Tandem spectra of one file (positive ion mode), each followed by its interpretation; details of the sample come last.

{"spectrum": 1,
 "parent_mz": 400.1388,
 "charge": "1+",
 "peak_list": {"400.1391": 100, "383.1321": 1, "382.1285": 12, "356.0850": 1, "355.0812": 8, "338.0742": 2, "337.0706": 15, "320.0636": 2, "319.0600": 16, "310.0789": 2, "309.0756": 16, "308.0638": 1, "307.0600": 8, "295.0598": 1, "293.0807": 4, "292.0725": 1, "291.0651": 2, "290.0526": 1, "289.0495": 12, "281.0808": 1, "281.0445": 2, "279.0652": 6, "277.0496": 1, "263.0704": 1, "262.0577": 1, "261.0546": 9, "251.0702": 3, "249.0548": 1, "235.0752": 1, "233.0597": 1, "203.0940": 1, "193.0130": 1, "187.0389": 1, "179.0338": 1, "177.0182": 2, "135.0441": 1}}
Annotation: Likely formula C21H21NO7 ([M+H]+, ion C21H22NO7+). (p = 0.95). RT = 186 s.
Possible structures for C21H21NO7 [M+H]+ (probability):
0.21 adlumidiceine, CN(C)CCc1cc2c(cc1CC(=O)c1ccc3c(c1C(=O)O)OCO3)OCO2
0.08 CN(C)CCc1cc2c(cc1C(=O)C1OC(O)c3c1ccc1c3OCO1)OCO2
0.71 something else

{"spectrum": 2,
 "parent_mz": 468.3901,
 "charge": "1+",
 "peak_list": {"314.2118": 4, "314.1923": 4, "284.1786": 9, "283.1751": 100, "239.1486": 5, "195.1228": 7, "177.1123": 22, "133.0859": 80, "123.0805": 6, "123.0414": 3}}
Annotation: Main product ions: 283.1751 C12H27O7+, 239.1486 C10H23O6+, 195.1228 C8H19O5+, 123.0805 C8H11O+. Likely formula C24H50O7 ([M+NH4]+, ion C24H54NO7+). Likely class: Organooxygen compounds. (p = 0.95). RT = 468 s.
Possible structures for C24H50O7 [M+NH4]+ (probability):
0.30 Hexaethylene glycol monododecyl ether, CCCCCCCCCCCCOCCOCCOCCOCCOCCOCCO
0.07 CCCCCCCCCCC(C)OCCOCCOCCOCCOCCOCCO (in silico)
0.07 CC(C)CC(C)CC(CC(C)C)OCCOCCOCCOCCOCCOCCO
0.56 something else

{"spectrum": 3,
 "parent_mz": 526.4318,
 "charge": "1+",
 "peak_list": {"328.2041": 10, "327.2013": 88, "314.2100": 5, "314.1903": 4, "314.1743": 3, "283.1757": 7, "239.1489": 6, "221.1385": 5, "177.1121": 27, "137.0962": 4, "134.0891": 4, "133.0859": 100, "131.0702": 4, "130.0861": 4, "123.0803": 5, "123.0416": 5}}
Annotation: Main product ions: 327.2013 C14H31O8+, 283.1757 C12H27O7+. Likely formula C27H56O8 ([M+NH4]+, ion C27H60NO8+). Likely class: Organooxygen compounds. (p = 0.96). RT = 482 s.
Possible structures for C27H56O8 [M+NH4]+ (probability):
0.17 CCCCCCCCCCCCCOCCOCCOCCOCCOCCOCCOCCO
0.09 CCCCCCCCCCCC(C)OCCOCCOCCOCCOCCOCCOCCO (in silico)
0.74 something else

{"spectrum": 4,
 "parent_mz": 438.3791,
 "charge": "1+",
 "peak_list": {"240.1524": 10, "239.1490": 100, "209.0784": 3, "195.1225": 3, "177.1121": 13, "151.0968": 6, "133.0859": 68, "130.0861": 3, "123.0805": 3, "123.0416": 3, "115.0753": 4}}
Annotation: Likely formula C23H48O6 ([M+NH4]+, ion C23H52NO6+). Likely class: Organooxygen compounds. (p = 0.91). RT = 484 s.
Possible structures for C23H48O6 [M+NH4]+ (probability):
0.13 2-[2-[2-[2-(2-tridecoxyethoxy)ethoxy]ethoxy]ethoxy]ethanol, CCCCCCCCCCCCCOCCOCCOCCOCCOCCO
0.12 CCCCCCCCCCCC(C)OCCOCCOCCOCCOCCO (in silico)
0.75 something else

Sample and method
Species: Mus musculus
MS platform: Q Exactive
Study design: Primary mouse neuronal cultures were fractionated by C18 reversed-phase chromatography and the collected fractions analysed by untargeted LC-MS/MS.
Extract: methanol-water (1:1), C18 fractions
Method: Q Exactive, C18 reverse phase, ESI positive, data-dependent MS/MS
Material: primary neuronal culture
Dataset: Mice neuronal culture C18-collected fractions
